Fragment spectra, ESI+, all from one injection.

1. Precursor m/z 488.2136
85.0287	3
87.0443	2
95.0493	2
99.0441	2
103.0391	5	C4H7O3+
113.0235	33	C5H5O3+
114.1280	14
149.0237	57	C8H5O3+
157.0500	2
161.0811	4
171.0656	100	C8H11O4+
189.0760	7	C8H13O5+
207.0656	40	C11H11O4+
215.0912	3
247.1179	26	C11H19O6+
265.1071	23	C14H17O5+
447.3476	2
453.1717	3
Interpretation: C22H34NO11+; most likely C22H30O11 as [M+NH4]+. No structure assigned. Class: Carboxylic acids and derivatives. (p = 0.91). It comes off at 7.2 min.

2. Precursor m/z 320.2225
79.0545	4	C6H7+
81.0701	29	C6H9+
91.0543	5	C7H7+
93.0700	6	C7H9+
95.0856	22	C7H11+
105.0700	5	C8H9+
109.1013	3
119.0857	5	C9H11+
121.0649	63	C8H9O+ loss of C11H21NO2
121.1012	7
123.1170	4
137.1327	4
138.0915	17	C8H12NO+ loss of C11H18O2
147.1170	8	C11H15+ loss of C8H15NO3
164.0708	4	C9H10NO2+ loss of C10H20O
165.1276	4	C11H17O+ loss of C8H13NO2
302.2115	100	C19H28NO2+ loss of H2O
320.2224	6	C19H30NO3+ precursor
Interpretation: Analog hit: 3-hydroxydecanoyl tyramine | CCCCCCCC(O)CC(=O)NCCc1ccc(O)cc1 | [M+H]+ | delta +12.0000 | +C. Formula C19H29NO3, [M+H]+. The scaffold is a hypothesis. It comes off at 7.2 min.

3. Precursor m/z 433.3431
81.0702	5	C6H9+
84.0810	48	C5H10N+
86.0966	6	C5H12N+
93.0701	4
95.0856	4	C7H11+
99.0440	5	C5H7O2+
107.0857	5	C8H11+
109.1013	5	C8H13+
112.0759	4
114.0916	31	C6H12NO+
131.1181	4
135.1171	4
143.1182	100	C7H15N2O+
170.1178	8	C9H16NO2+
198.1132	4
307.1654	4
415.3334	5	C26H43N2O2+ loss of H2O
433.3434	87	C26H45N2O3+ precursor
Interpretation: Best ion formula, uncertain: C26H45N2O3+. (p = 0.64). It comes off at 7.3 min.

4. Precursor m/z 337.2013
81.0702	12	C6H9+
93.0701	11	C7H9+
97.0286	34	C5H5O2+
101.0599	33	C5H9O2+
102.0633	17
109.0651	12	C7H9O+
133.1013	14	C10H13+
151.0757	41	C9H11O2+ loss of C10H18O3
161.0964	12	C11H13O+ loss of C8H16O4
163.1122	13	C11H15O+ loss of C8H14O4
175.1122	12	C12H15O+ loss of C7H14O4
189.1279	16	C13H17O+ loss of C6H12O4
207.1382	20	C13H19O2+ loss of C6H10O3
235.1333	96	C14H19O3+ loss of C5H10O2
305.1754	12	C18H25O4+ loss of CH4O
319.1533	13
319.2275	23
337.2004	100	C19H29O5+ precursor
Interpretation: Composition C19H29O5+; not identified further. (p = 0.99). It comes off at 7.3 min.

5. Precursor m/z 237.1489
81.0702	27	C6H9+ loss of C8H12O3
95.0857	20	C7H11+ loss of C7H10O3
107.0857	26	C8H11+ loss of C6H10O3
121.1014	23	C9H13+ loss of C5H8O3
123.1171	22	C9H15+ loss of C5H6O3
131.0859	28	C10H11+ loss of C4H10O3
135.0807	25	C9H11O+ loss of C5H10O2
145.1014	26	C11H13+ loss of C3H8O3
149.0964	25	C10H13O+ loss of C4H8O2
159.1173	36	C12H15+ loss of C2H6O3
163.0757	24	C10H11O2+ loss of C4H10O
163.1120	35	C11H15O+ loss of C3H6O2
177.0914	35	C11H13O2+ loss of C3H8O
177.1276	27	C12H17O+ loss of C2H4O2
191.1433	28	C13H19O+ loss of CH2O2
205.1227	49
219.1384	47	C14H19O2+ loss of H2O
237.1483	100	C14H21O3+ precursor
Interpretation: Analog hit: Walleminone | C=C1CC(O)C(O)C(C)C(=O)CC2C1CC2(C)C | [M+H-H2O]+ | delta +1.9793 | +O -CH2. Ion formula C14H21O3+. The link is tentative. It comes off at 7.3 min.

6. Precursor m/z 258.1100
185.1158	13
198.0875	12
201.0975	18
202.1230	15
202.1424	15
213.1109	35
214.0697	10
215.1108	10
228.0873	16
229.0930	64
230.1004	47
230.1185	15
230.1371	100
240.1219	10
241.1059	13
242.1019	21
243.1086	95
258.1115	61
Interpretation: Not annotated. It comes off at 7.3 min.

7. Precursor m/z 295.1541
107.0857	70	C8H11+ loss of C8H12O5
119.0858	37	C9H11+ loss of C7H12O5
125.0963	100	C8H13O+ loss of C8H10O4
131.0858	38	C10H11+ loss of C6H12O5
143.0859	42	C11H11+ loss of C5H12O5
145.1015	34	C11H13+ loss of C5H10O5
157.1015	42	C12H13+ loss of C4H10O5
161.0966	39	C11H13O+ loss of C5H10O4
175.1122	41	C12H15O+ loss of C4H8O4
185.0964	46	C13H13O+ loss of C3H10O4
189.1276	35	C13H17O+ loss of C3H6O4
203.1069	75	C13H15O2+ loss of C3H8O3
217.1228	57	C14H17O2+ loss of C2H6O3
235.1327	44	C14H19O3+ loss of C2H4O2
245.1175	44	C15H17O3+ loss of CH6O2
263.1284	41	C15H19O4+ loss of CH4O
277.1430	35	C16H21O4+ loss of H2O
295.1538	64	C16H23O5+ precursor
Interpretation: Composition C16H23O5+; not identified further. (p = 1.00). It comes off at 7.3 min.

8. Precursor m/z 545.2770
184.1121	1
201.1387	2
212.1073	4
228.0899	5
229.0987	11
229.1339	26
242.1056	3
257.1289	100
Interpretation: No annotation. It comes off at 7.3 min.

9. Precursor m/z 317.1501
81.0702	5	C6H9+
95.0857	5	C7H11+
107.0857	5	C8H11+
109.1014	5	C8H13+
119.0857	4	C9H11+ loss of C8H10N2O4
121.1014	4	C9H13+ loss of C8H8N2O4
134.0601	4	C8H8NO+ loss of C9H13NO3
145.1014	4
152.0709	8	C8H10NO2+ loss of C9H11NO2
180.0294	4	C8H6NO4+ loss of C9H15N
221.0812	4	C12H13O4+ loss of C5H8N2
229.1341	100	C14H17N2O+ loss of C3H4O3
255.1499	13	C16H19N2O+ loss of CH2O3
257.1291	48	C15H17N2O2+ loss of C2H4O2
271.1444	47	C16H19N2O2+ loss of CH2O2
289.1548	57	C16H21N2O3+ loss of CO
299.1384	35
317.1464	12	C17H21N2O4+ precursor
Interpretation: C17H21N2O4+; most likely C17H20N2O4 as [M+H]+. No structure assigned. Class: Tetrapyrroles and derivatives. (p = 0.84). It comes off at 7.3 min.
Chance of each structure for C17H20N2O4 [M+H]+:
- CCC1=C(C)C(=O)NC1=Cc1[nH]c(C=O)c(CCC(=O)O)c1C (in silico), p=11%
- CCC1=C(C)C(=Cc2[nH]c(C=O)c(CCC(=O)O)c2C)NC1=O (in silico), p=5%
- none of these, p=84%

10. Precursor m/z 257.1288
101.0221	9
119.0858	7	C9H11+ loss of C6H6N2O2
125.0963	8	C8H13O+ loss of C7H4N2O
179.1070	9	C11H15O2+ loss of C4H2N2
184.1123	7	C13H14N+ loss of C2H3NO2
197.0828	7
200.0945	12	C12H12N2O+•
201.1396	8	C13H17N2+ loss of C2O2
207.1021	7
212.1074	20	C14H14NO+ loss of CH3NO
214.1076	6
228.0892	38	C13H12N2O2+•
229.0984	35	C13H13N2O2+ loss of C2H4
229.1339	64	C14H17N2O+ loss of CO
240.1029	6	C15H14NO2+ loss of NH3
241.0974	8	C14H13N2O2+ loss of CH4
242.1054	55	C14H14N2O2+•
257.1292	100	C15H17N2O2+ precursor
Interpretation: Composition C15H17N2O2+; not identified further. May be an in-source fragment. (p = 1.00). It comes off at 7.3 min.

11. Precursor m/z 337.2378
81.0701	7	C6H9+
85.0651	8	C5H9O+
93.0701	8	C7H9+
95.0857	5	C7H11+
97.0286	13	C5H5O2+
107.0858	6	C8H11+
133.0650	7	C9H9O+
133.1013	5	C10H13+
151.0757	17	C9H11O2+ loss of C11H22O2
163.1121	10	C11H15O+ loss of C9H18O3
179.0706	10	C10H11O3+ loss of C10H22O
189.1278	7	C13H17O+ loss of C7H16O3
191.1434	5	C13H19O+ loss of C7H14O3
207.1383	7	C13H19O2+ loss of C7H14O2
235.1334	42	C14H19O3+ loss of C6H14O
305.1752	5
319.2267	34	C20H31O3+ loss of H2O
337.2379	100	C20H33O4+ precursor
Interpretation: Composition C20H33O4+; not identified further. (p = 0.98). It comes off at 7.3 min.

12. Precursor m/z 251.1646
105.0700	3	C8H9+ loss of C7H14O3
107.0857	3	C8H11+ loss of C7H12O3
109.1013	6	C8H13+ loss of C7H10O3
119.0857	4	C9H11+ loss of C6H12O3
131.0857	11	C10H11+ loss of C5H12O3
133.1012	3	C10H13+ loss of C5H10O3
145.1013	13	C11H13+ loss of C4H10O3
147.1170	3	C11H15+ loss of C4H8O3
159.1171	2	C12H15+ loss of C3H8O3
163.1119	2
173.1327	53	C13H17+ loss of C2H6O3
177.0919	2	C11H13O2+ loss of C4H10O
177.1276	14	C12H17O+ loss of C3H6O2
191.1071	3	C12H15O2+ loss of C3H8O
191.1432	11	C13H19O+ loss of C2H4O2
219.1384	100	C14H19O2+ loss of CH4O
233.1537	3	C15H21O2+ loss of H2O
251.1641	11	C15H23O3+ precursor
Interpretation: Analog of Methyl jasmonate (CCC=CCC1C(=O)CCC1CC(=O)OC); mass difference +26.0157, +C2H2. So [M+H]+ of C15H22O3. Probably C2H2 more (two carbons and a double bond); the site is not known. The scaffold is a hypothesis. It comes off at 7.4 min.

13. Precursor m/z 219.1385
81.0702	7	C6H9+ loss of C8H10O2
91.0545	6	C7H7+ loss of C7H12O2
95.0605	25
105.0702	11	C8H9+ loss of C6H10O2
107.0857	6	C8H11+ loss of C6H8O2
117.0701	8	C9H9+ loss of C5H10O2
119.0857	12	C9H11+ loss of C5H8O2
131.0857	34	C10H11+ loss of C4H8O2
133.1013	9	C10H13+ loss of C4H6O2
137.0599	8	C8H9O2+ loss of C6H10
145.1015	38	C11H13+ loss of C3H6O2
159.0444	46
159.0806	16	C11H11O+ loss of C3H8O
159.1172	17	C12H15+ loss of C2H4O2
173.1328	100	C13H17+ loss of CH2O2
191.1434	21	C13H19O+ loss of CO
201.1276	8	C14H17O+ loss of H2O
219.1385	77	C14H19O2+ precursor
Interpretation: Composition C14H19O2+; not identified further. (p = 1.00) Co-elutes with scan 12, which gives this ion as a fragment: possibly formed in the source. It comes off at 7.4 min.

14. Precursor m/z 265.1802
93.0701	40	C7H9+ loss of C9H16O3
107.0857	62	C8H11+ loss of C8H14O3
119.0857	39	C9H11+ loss of C7H14O3
121.1014	37	C9H13+ loss of C7H12O3
131.0858	54	C10H11+ loss of C6H14O3
133.1014	79	C10H13+ loss of C6H12O3
145.1015	83	C11H13+ loss of C5H12O3
149.0964	45	C10H13O+ loss of C6H12O2
159.0808	64
159.1171	38	C12H15+ loss of C4H10O3
163.1120	41	C11H15O+ loss of C5H10O2
173.0964	37
173.1328	39	C13H17+ loss of C3H8O3
187.1484	75	C14H19+ loss of C2H6O3
215.1435	41	C15H19O+ loss of CH6O2
233.1540	65	C15H21O2+ loss of CH4O
247.1698	39	C16H23O2+ loss of H2O
265.1799	100	C16H25O3+ precursor
Interpretation: Composition C16H25O3+; not identified further. (p = 1.00). It comes off at 7.4 min.

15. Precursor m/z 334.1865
76.0397	66	C2H6NO2+
81.0702	8	C6H9+
83.0858	7	C6H11+
93.0701	8	C7H9+
95.0857	11	C7H11+
107.0858	10	C8H11+
109.1015	10	C8H13+
118.0501	94	C4H8NO3+
135.1170	17	C10H15+ loss of C5H13NO7
146.0451	89	C5H8NO4+ loss of C10H20O3
153.1277	23	C10H17O+ loss of C5H11NO6
164.0557	100	C5H10NO5+ loss of C10H18O2
189.1642	12	C14H21+ loss of CH7NO7
207.1749	10	C14H23O+ loss of CH5NO6
260.0919	21
285.1888	10
299.2039	11
302.1020	23
Interpretation: C15H28NO7+; most likely C15H27NO7 as [M+H]+. No structure assigned. (p = 0.97). It comes off at 7.4 min.

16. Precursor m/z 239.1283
83.0858	37	C6H11+ loss of C7H8O4
105.0337	46	C7H5O+ loss of C6H14O3
105.0701	28	C8H9+ loss of C5H10O4
107.0857	51	C8H11+ loss of C5H8O4
109.1014	32	C8H13+ loss of C5H6O4
111.0805	31	C7H11O+ loss of C6H8O3
119.0857	46	C9H11+ loss of C4H8O4
123.0806	41	C8H11O+ loss of C5H8O3
133.1014	54	C10H13+ loss of C3H6O4
147.0807	29	C10H11O+ loss of C3H8O3
151.0757	54	C9H11O2+ loss of C4H8O2
161.0964	81	C11H13O+ loss of C2H6O3
179.0707	100	C10H11O3+ loss of C3H8O
179.1068	94	C11H15O2+ loss of C2H4O2
189.0913	28	C12H13O2+ loss of CH6O2
207.1019	41	C12H15O3+ loss of CH4O
221.1178	31	C13H17O3+ loss of H2O
239.1283	53	C13H19O4+ precursor
Interpretation: Composition C13H19O4+; not identified further. (p = 1.00). It comes off at 7.4 min.

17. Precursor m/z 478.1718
81.0701	2
89.0599	11	C4H9O2+
93.0699	3
95.0493	2
99.0445	4	C5H7O2+
107.0856	2
109.0649	2
149.0237	100	C8H5O3+
161.0603	3
189.0550	4	C11H9O3+
193.0499	8	C10H9O4+
207.0657	88	C11H11O4+
237.0766	2
284.1155	2
285.1233	2
295.1179	19	C15H19O6+ loss of C8H9NO4
443.2081	2
447.3484	3
Interpretation: C23H28NO10+; most likely C23H24O10 as [M+NH4]+. No structure assigned. (p = 0.98). It comes off at 7.4 min.

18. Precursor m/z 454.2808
81.0701	34	C6H9+
95.0857	29	C7H11+
99.0443	63	C5H7O2+
107.0858	26	C8H11+
109.0650	29	C7H9O+
119.0859	27	C9H11+
133.1014	28	C10H13+
163.0757	40	C10H11O2+
165.1280	30	C11H17O+
175.1121	84	C12H15O+
192.1385	69	C12H18NO+
193.1224	57	C12H17O2+
210.1491	37	C12H20NO2+
213.0685	34
244.1104	29	C15H16O3+•
339.2361	32
404.2451	38	C23H34NO5+ loss of CH6O2
422.2548	100	C23H36NO6+ loss of CH4O
Interpretation: Composition C24H40NO7+; not identified further. (p = 1.00). It comes off at 7.5 min.

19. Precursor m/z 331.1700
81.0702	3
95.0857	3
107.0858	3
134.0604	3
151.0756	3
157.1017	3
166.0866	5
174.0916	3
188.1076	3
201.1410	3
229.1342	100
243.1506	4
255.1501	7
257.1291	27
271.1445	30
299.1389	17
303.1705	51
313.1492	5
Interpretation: Not annotated. It comes off at 7.5 min.

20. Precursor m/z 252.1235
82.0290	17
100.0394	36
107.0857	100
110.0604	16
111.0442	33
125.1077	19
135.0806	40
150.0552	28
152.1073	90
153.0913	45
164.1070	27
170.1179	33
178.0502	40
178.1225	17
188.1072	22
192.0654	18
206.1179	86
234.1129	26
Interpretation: No annotation. It comes off at 7.5 min.

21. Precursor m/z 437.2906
79.0545	62	C6H7+
81.0702	64	C6H9+
91.0544	58	C7H7+
93.0701	90	C7H9+
95.0494	65	C6H7O+
95.0857	71	C7H11+
105.0702	79	C8H9+
107.0858	77	C8H11+
109.1013	68	C8H13+
119.0858	68	C9H11+
121.1015	100	C9H13+
123.0808	86	C8H11O+
131.0857	72	C10H11+
133.1015	78	C10H13+
137.0964	73	C9H13O+
145.1015	76	C11H13+
149.0964	67	C10H13O+
263.1646	58	C16H23O3+ loss of C9H18O3
Interpretation: C25H41O6+ fits the precursor and fragments; [M+H]+ of C25H40O6. Structure not assigned. It comes off at 7.5 min.

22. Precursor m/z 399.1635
81.0701	1
93.0700	1
95.0494	1
95.0855	1
105.0699	1
107.0856	1
109.0652	1
109.1013	1
119.0858	1
127.0368	2	C4H8NaO3+
133.1012	1
145.1013	1
195.0632	8	C8H12NaO4+
209.0789	31	C9H14NaO4+ loss of C8H14O5
213.0737	27	C8H14NaO5+ loss of C9H14O4
295.1154	40	C13H20NaO6+ loss of C4H8O3
299.1102	16	C12H20NaO7+ loss of C5H8O2
399.1634	100	C17H28NaO9+ precursor
Interpretation: C17H28NaO9+; most likely C17H28O9 as [M+Na]+. No structure assigned. (p = 0.99). It comes off at 7.5 min.
Chance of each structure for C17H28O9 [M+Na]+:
- COC(=O)CC(C)OC(=O)CC(C)OC(=O)CC(C)OC(=O)CC(C)O (in silico), p=20%
- none of these, p=80%

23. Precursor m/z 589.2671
174.0916	3
213.1389	2
241.1339	32	C15H17N2O+
243.1131	9	C14H15N2O2+
267.1145	2
269.1288	25	C16H17N2O2+
285.1231	6	C16H17N2O3+
299.1389	3
303.1347	4	C16H19N2O4+
327.1341	30	C18H19N2O4+
329.1501	9	C18H21N2O4+
507.2395	2
525.2510	3
529.2462	2
535.2341	6	C32H31N4O4+ loss of 3 H2O
543.2609	8	C31H35N4O5+ loss of CH2O2
553.2444	14	C32H33N4O5+ loss of 2 H2O
571.2562	100	C32H35N4O6+ loss of H2O
Interpretation: C32H37N4O7+; most likely C32H36N4O7 as [M+H]+. No structure assigned. Class: Tetrapyrroles and derivatives. (p = 0.97). It comes off at 7.5 min.

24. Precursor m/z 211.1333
93.0701	12	C7H9+ loss of C5H10O3
95.0857	21	C7H11+ loss of C5H8O3
105.0701	14	C8H9+ loss of C4H10O3
107.0857	33	C8H11+ loss of C4H8O3
109.0650	10	C7H9O+ loss of C5H10O2
109.1013	13	C8H13+ loss of C4H6O3
119.0857	12	C9H11+ loss of C3H8O3
121.0650	36	C8H9O+ loss of C4H10O2
121.1014	100	C9H13+ loss of C3H6O3
123.0807	12	C8H11O+ loss of C4H8O2
123.1170	37	C9H15+ loss of C3H4O3
133.1014	52	C10H13+ loss of C2H6O3
137.0963	31	C9H13O+ loss of C3H6O2
151.1120	75	C10H15O+ loss of C2H4O2
161.0964	27	C11H13O+ loss of CH6O2
179.1069	26	C11H15O2+ loss of CH4O
193.1226	14	C12H17O2+ loss of H2O
211.1320	13	C12H19O3+ precursor
Interpretation: Composition C12H19O3+; not identified further. (p = 1.00). It comes off at 7.5 min.

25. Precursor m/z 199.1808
79.0545	1
81.0703	1
83.0858	11	C6H11+ loss of C5H12N2O
93.0701	2
97.0650	1
100.0759	76	C5H10NO+ loss of C6H13N
105.0701	1
107.0857	5	C8H11+ loss of C3H12N2O
109.0651	2
117.1025	6	C5H13N2O+ loss of C6H10
121.1014	6	C9H13+ loss of C2H10N2O
125.0965	1
139.0757	2
139.1120	1
149.0965	3
167.1070	1
181.1229	1
199.1808	100	C11H23N2O+ precursor
Interpretation: C11H23N2O+; most likely C11H22N2O as [M+H]+. No structure assigned. (p = 0.98). It comes off at 7.5 min.

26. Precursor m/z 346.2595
85.0287	36	C4H5O2+
111.1171	42	C8H15+
135.1170	6	C10H15+
143.1434	25	C9H19O+
144.1021	4	C7H14NO2+
149.0965	7	C10H13O+ loss of C8H23NO4
153.1277	11	C10H17O+ loss of C8H19NO4
185.1539	5	C11H21O2+ loss of C7H15NO3
205.0863	3
219.1026	4
233.0813	3
255.1595	12
265.1071	4
279.1591	5
287.1856	8	C15H27O5+ loss of C3H9N
297.1335	4
297.1700	3
346.2596	100	C18H36NO5+ precursor
Interpretation: CAR 11:0;O, C18H35NO5, [M+H]+; acylcarnitine by its class-specific fragments. It comes off at 7.5 min.

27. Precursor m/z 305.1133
81.0702	2
95.0857	2
105.0701	2
107.0857	3	C8H11+ loss of C7H6N2O5
109.0649	2
109.1014	3	C8H13+ loss of C7H4N2O5
119.0858	2
133.1012	2
151.0755	2
157.1014	3	C12H13+ loss of C3H4N2O5
171.1172	2
213.1024	2
241.0981	5	C14H13N2O2+ loss of CH2O2 + H2O
245.1538	3
269.0923	64	C15H13N2O3+ loss of 2 H2O
287.1027	64	C15H15N2O4+ loss of H2O
287.1647	5
305.1130	100	C15H17N2O5+ precursor
Interpretation: Best ion formula, uncertain: C15H17N2O5+. (p = 0.61). It comes off at 7.5 min.

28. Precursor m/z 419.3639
81.0702	1
84.0810	42	C5H10N+
93.0699	1
114.0916	24	C6H12NO+
125.1075	2
131.1181	4	C6H15N2O+
143.1182	100	C7H15N2O+
419.3640	29	C26H47N2O2+ precursor
Interpretation: C26H47N2O2+; most likely C26H46N2O2 as [M+H]+. No structure assigned. (p = 0.76). It comes off at 7.5 min.

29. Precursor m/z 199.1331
79.0545	9	C6H7+ loss of C5H12O3
81.0701	9	C6H9+ loss of C5H10O3
93.0700	18	C7H9+ loss of C4H10O3
95.0856	6	C7H11+ loss of C4H8O3
97.0649	4	C6H9O+ loss of C5H10O2
100.0758	9
105.0701	20	C8H9+ loss of C3H10O3
107.0857	98	C8H11+ loss of C3H8O3
109.0649	27	C7H9O+ loss of C4H10O2
111.0442	8	C6H7O2+ loss of C5H12O
121.1013	100	C9H13+ loss of C2H6O3
125.0963	6	C8H13O+ loss of C3H6O2
131.0857	11	C10H11+ loss of CH8O3
139.1119	10	C9H15O+ loss of C2H4O2
149.0964	89	C10H13O+ loss of CH6O2
157.1014	6
167.1069	24	C10H15O2+ loss of CH4O
181.1225	22	C11H17O2+ loss of H2O
Interpretation: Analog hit: Methyl jasmonate | CCC=CCC1C(=O)CCC1CC(=O)OC | [M+H]+ | delta -26.0157 | -C2H2. Formula C11H18O3, [M+H]+. The link is tentative. It comes off at 7.5 min.

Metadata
Source given for the study: environmental samples
MS platform: Q Exactive
Study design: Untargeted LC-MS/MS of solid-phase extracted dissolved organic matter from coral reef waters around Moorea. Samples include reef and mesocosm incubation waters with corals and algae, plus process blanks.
Extract: solid-phase extraction (PPL)
Setting: coral reef, Moorea
Material: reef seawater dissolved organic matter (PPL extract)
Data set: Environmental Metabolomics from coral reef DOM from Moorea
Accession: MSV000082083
